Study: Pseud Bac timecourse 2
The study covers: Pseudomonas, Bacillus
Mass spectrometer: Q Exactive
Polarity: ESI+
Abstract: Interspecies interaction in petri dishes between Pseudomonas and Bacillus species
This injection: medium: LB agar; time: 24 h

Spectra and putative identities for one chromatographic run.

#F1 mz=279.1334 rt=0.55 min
strong (>30%): 279.1335 [precursor]
medium (5-30%): 233.1281 [C13H17N2O2+ (CH2O2 lost)] 182.0814 [C9H12NO3+ (C5H7NO lost)] 150.0583 136.0756 [C8H10NO+] 133.0316 116.0705 [C5H10NO2+] 104.0527 84.0445 [C4H6NO+]
weak (<5%): 261.0869 165.0549 [C9H9O3+] 130.0496 [C5H8NO3+] 86.0965 [C5H12N+] 84.0809 [C5H10N+]
ID: Likely formula C14H18N2O4 ([M+H]+, ion C14H19N2O4+).
Chance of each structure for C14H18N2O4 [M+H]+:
tyrosyl-proline, NC(Cc1ccc(O)cc1)C(=O)N1CCCC1C(=O)O 0.30
prolyltyrosine, O=C(O)C(Cc1ccc(O)cc1)NC(=O)C1CCCN1 0.03
not listed 0.67

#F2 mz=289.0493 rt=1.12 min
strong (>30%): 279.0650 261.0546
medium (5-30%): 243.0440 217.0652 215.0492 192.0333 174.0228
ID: Not annotated.

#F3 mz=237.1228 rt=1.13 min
strong (>30%): 166.0864 [C9H12NO2+ (C3H5NO lost)] 120.0808 [C8H10N+]
medium (5-30%): 237.1239 [precursor] 191.1163 146.0601 [C9H8NO+ (C3H9NO2 lost)] 97.0285 [C5H5O2+] 85.0286 [C4H5O2+]
weak (<5%): 145.0497 127.0394 [C6H7O3+]
ID: Likely formula C12H16N2O3 ([M+H]+, ion C12H17N2O3+). Likely class: Carboxylic acids and derivatives.
Chance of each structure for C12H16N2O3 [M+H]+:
Ala-phe, CC(N)C(=O)NC(Cc1ccccc1)C(=O)O 0.30
not listed 0.70

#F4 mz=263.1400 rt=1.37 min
strong (>30%): 86.0965 [C5H12N+]
medium (5-30%): 263.1396 [precursor] 157.1335 150.0584
weak (<5%): 169.1335 133.0317
ID: C14H19N2O3+ fits the precursor and fragments; [M+H]+ of C14H18N2O3. Structure not assigned.

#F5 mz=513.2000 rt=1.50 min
strong (>30%): 513.1985 [precursor] 449.2006 [C19H30N4NaO7+ (CH4OS lost)] 336.1169 [C13H19N3NaO6+] 334.1734 [C15H25N3NaO4+] 221.0897 [C9H14N2NaO3+]
medium (5-30%): 400.1176 398.1737 301.1494 285.0872 267.0782 249.1209 [C11H18N2NaO3+] 195.0737 [C7H12N2NaO3+] 129.1022 [C6H13N2O+] 84.0807 [C5H10N+]
ID: Likely formula C20H34N4O8S ([M+Na]+, ion C20H34N4NaO8S+).

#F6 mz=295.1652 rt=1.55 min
strong (>30%): 166.0864 [C9H12NO2+] 136.0757 [C8H10NO+] 120.0808 [C8H10N+]
medium (5-30%): 295.1674 [precursor] 278.1023 232.0967 186.0915 159.0765 137.0233 130.0498 119.0493 [C8H7O+] 91.0542 [C7H7+] 86.0965 [C5H12N+] 84.0445 [C4H6NO+]
ID: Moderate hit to H-Tyr-Leu-OH, CC(C)CC(NC(=O)C(N)Cc1ccc(O)cc1)C(=O)O; C15H22N2O4 as [M+H]+. The formula is firmer than the structure.

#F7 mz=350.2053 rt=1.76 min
strong (>30%): 350.2053 [precursor] 253.1522 [C11H22N2NaO3+ (C5H7NO lost)]
medium (5-30%): 138.0526 [C5H9NNaO2+]
weak (<5%): 164.0680 [C7H11NNaO2+] 156.0769 [C6H10N3O2+] 154.0839 [C6H13NNaO2+] 140.0681 [C5H11NNaO2+] 110.0712 [C5H8N3+]
ID: Composition C16H29N3NaO4+; not identified further. Possibly formed in the source.

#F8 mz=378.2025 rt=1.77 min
strong (>30%): 261.1232 [C14H17N2O3+] 233.1286 [C13H17N2O2+] 136.0757 [C8H10NO+]
medium (5-30%): 378.2028 [precursor] 281.1493 [C14H21N2O4+ (C5H7NO lost)] 235.1444 [C13H19N2O2+] 116.0706 [C5H10NO2+] 86.0964 [C5H12N+]
ID: Likely formula C19H27N3O5 ([M+H]+, ion C19H28N3O5+).
Chance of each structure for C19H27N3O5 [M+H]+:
Pro-Tyr-Val, CC(C)C(NC(=O)C(Cc1ccc(O)cc1)NC(=O)C1CCCN1)C(=O)O 0.48
not listed 0.52

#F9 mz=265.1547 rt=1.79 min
strong (>30%): 166.0863 [C9H12NO2+ (C5H9NO lost)] 120.0808 [C8H10N+]
medium (5-30%): 265.1553 [precursor] 219.1489 [C13H19N2O+ (CH2O2 lost)] 152.0321
weak (<5%): 86.0969 [C5H12N+]
ID: Likely formula C14H20N2O3 ([M+H]+, ion C14H21N2O3+). Likely class: Carboxylic acids and derivatives.
Chance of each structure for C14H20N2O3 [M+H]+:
Valylphenylalanine, CC(C)C(N)C(=O)NC(Cc1ccccc1)C(=O)O 0.30
not listed 0.70

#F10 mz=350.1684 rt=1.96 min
strong (>30%): 350.1682 [precursor] 251.1002 [C10H16N2NaO4+ (C5H9NO lost)] 120.0808 [C8H10N+] 86.0965 [C5H12N+]
medium (5-30%): 261.1595 [C15H21N2O2+ (H4NNaO3 lost)] 253.1523 [C11H22N2NaO3+ (C4H3NO2 lost)] 251.1373 [C11H20N2NaO3+ (C4H5NO2 lost)] 237.1211 [C10H18N2NaO3+] 233.1649 [C14H21N2O+] 233.0897 [C10H14N2NaO3+] 205.0949 [C9H14N2NaO2+] 154.0840 [C6H13NNaO2+] 140.0682 [C5H11NNaO2+] 138.0526 [C5H9NNaO2+]
ID: Likely formula C15H25N3O5 ([M+Na]+, ion C15H25N3NaO5+).

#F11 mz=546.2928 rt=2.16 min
strong (>30%): 376.1867 [C19H26N3O5+] 261.1231 [C14H17N2O3+] 233.1284 [C13H17N2O2+]
medium (5-30%): 279.1335 [C14H19N2O4+] 268.1652 [C13H22N3O3+] 171.1126 [C8H15N2O2+] 143.1179 [C7H15N2O+] 136.0756 [C8H10NO+] 116.0705 [C5H10NO2+]
weak (<5%): 183.1492 [C10H19N2O+]
ID: Likely formula C27H39N5O7 ([M+H]+, ion C27H40N5O7+). Likely class: Polypeptides.
Chance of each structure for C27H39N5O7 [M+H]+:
CC(N)C(=O)NC(C(=O)N1CCCC1C(=O)NC(Cc1ccc(O)cc1)C(=O)N1CCCC1C(=O)O)C(C)C 0.09
CCC(C)C(NC(=O)CN)C(=O)N1CCCC1C(=O)NC(Cc1ccc(O)cc1)C(=O)N1CCCC1C(=O)O (in silico) 0.03
not listed 0.88

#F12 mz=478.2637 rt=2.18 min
strong (>30%): 478.2638 [precursor] 365.1798 [C15H26N4NaO5+]
medium (5-30%): 348.1534 [C15H23N3NaO5+] 320.1575 169.0585 [C5H10N2NaO3+] 152.0319 [C5H7NNaO3+] 151.0479 [C5H8N2NaO2+]
weak (<5%): 347.1689 [C15H24N4NaO4+] 319.1747 [C14H24N4NaO3+] 266.1116 [C10H17N3NaO4+] 237.1218 [C10H18N2NaO3+] 219.1104 [C10H16N2NaO2+]
ID: Likely formula C21H37N5O6 ([M+Na]+, ion C21H37N5NaO6+).

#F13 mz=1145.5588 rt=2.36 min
strong (>30%): 428.2590 427.2547
medium (5-30%): 1120.0894 584.2742 330.2046 312.1916 308.1963 229.1533 211.1442 200.1397 [C9H18N3O2+] 183.1492 [C10H19N2O+] 86.0965 [C5H12N+]
weak (<5%): 326.2058 228.1366 [C13H19NNaO+]
ID: Likely formula C24H43N5O8S ([2M+Na]+, ion C48H86N10NaO16S2+). This ion alone may not settle the call.

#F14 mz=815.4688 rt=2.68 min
strong (>30%): 244.1292 [C10H18N3O4+]
medium (5-30%): 572.3411 440.2523 263.1387 [C14H19N2O3+] 245.1322 235.1442 [C13H19N2O2+] 169.1339 [C9H17N2O+] 147.0764 [C5H11N2O3+] 136.0758 [C8H10NO+]
weak (<5%): 360.1917 310.2115 197.1281 [C10H17N2O2+] 86.0966 [C5H12N+]
ID: Likely formula C40H62N8O10 ([M+H]+, ion C40H63N8O10+).

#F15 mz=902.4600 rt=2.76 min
strong (>30%): 440.2500 229.1549 [C11H21N2O3+] 212.1033 [C9H14N3O3+] 120.0809 [C8H10N+]
medium (5-30%): 435.2228 350.1353 332.1247 309.1469 195.0759 [C9H11N2O3+] 184.1084 [C8H14N3O2+] 183.1497 [C10H19N2O+] 167.0819 [C8H11N2O2+] 86.0967 [C5H12N+]
ID: Composition C42H64N9O13+; not identified further.

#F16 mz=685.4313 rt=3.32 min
strong (>30%): 441.3057 [C22H41N4O5+] 245.1284 [C14H17N2O2+] 217.1334 [C13H17N2O+] 211.1442 [C11H19N2O2+] 183.1492 [C10H19N2O+] 86.0965 [C5H12N+]
medium (5-30%): 685.4283 [precursor] 568.3458 455.2641 [C25H35N4O4+] 342.1831 324.2277 [C17H30N3O3+] 231.1713 [C11H23N2O3+] 199.1799 [C11H23N2O+] 120.0808 [C8H10N+]
ID: Likely formula C36H56N6O7 ([M+H]+, ion C36H57N6O7+).
Chance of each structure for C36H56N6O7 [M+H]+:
CCC(C)C(NC(=O)C(NC(=O)C1CCCN1C(=O)C(Cc1ccccc1)NC(=O)C1CCCN1)C(C)CC)C(=O)NC(C(=O)O)C(C)C 0.30
not listed 0.70

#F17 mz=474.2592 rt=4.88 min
strong (>30%): 474.2604 [precursor] 431.2176 [C19H37NaO7P+ (C2H5N lost)] 311.2578 [C19H35O3+] 164.0083 [C2H8NNaO4P+] 120.9664
medium (5-30%): 413.2055 [C19H35NaO6P+ (C2H7NO lost)] 398.3068 333.2426 311.2914
weak (<5%): 195.0034 [C3H9NaO6P+] 133.9717 109.1018 [C8H13+] 93.0709 [C7H9+] 81.0708 [C6H9+]
ID: Likely formula C21H42NO7P ([M+Na]+, ion C21H42NNaO7P+).

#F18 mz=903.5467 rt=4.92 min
strong (>30%): 452.2780 311.2576 [C19H35O3+]
medium (5-30%): 434.2690 [C28H36NO3+]
ID: Composition C42H85N2O14P2+; not identified further. Likely class: Glycerophospholipids.

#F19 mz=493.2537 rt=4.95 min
strong (>30%): 493.2531 [precursor] 299.2576 [C18H35O3+] 195.0028 [C3H9NaO6P+] 176.9924 [C3H7NaO5P+]
medium (5-30%): 475.2415 [C21H41NaO8P+ (H2O lost)] 401.2057 [C18H35NaO6P+ (C3H8O3 lost)] 339.2521 219.1503 120.0807
weak (<5%): 90.9769
ID: [M+Na]+ of LPG 15:0, C21H43O9P.

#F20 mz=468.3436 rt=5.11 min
strong (>30%): 440.3475 [C24H46N3O4+ (CO lost)] 238.2167 [C15H28NO+] 86.0966 [C5H12N+]
medium (5-30%): 327.2650 [C18H35N2O3+] 284.2228 [C16H30NO3+] 271.2024 [C14H27N2O3+] 266.2113 [C16H28NO2+] 256.2275 [C15H30NO2+] 253.1917 [C14H25N2O2+] 225.1962 [C13H25N2O+] 203.1391 [C9H19N2O3+] 158.1175 [C8H16NO2+] 154.1586 [C10H20N+] 153.1275 [C10H17O+]
ID: Composition C25H46N3O5+; not identified further.
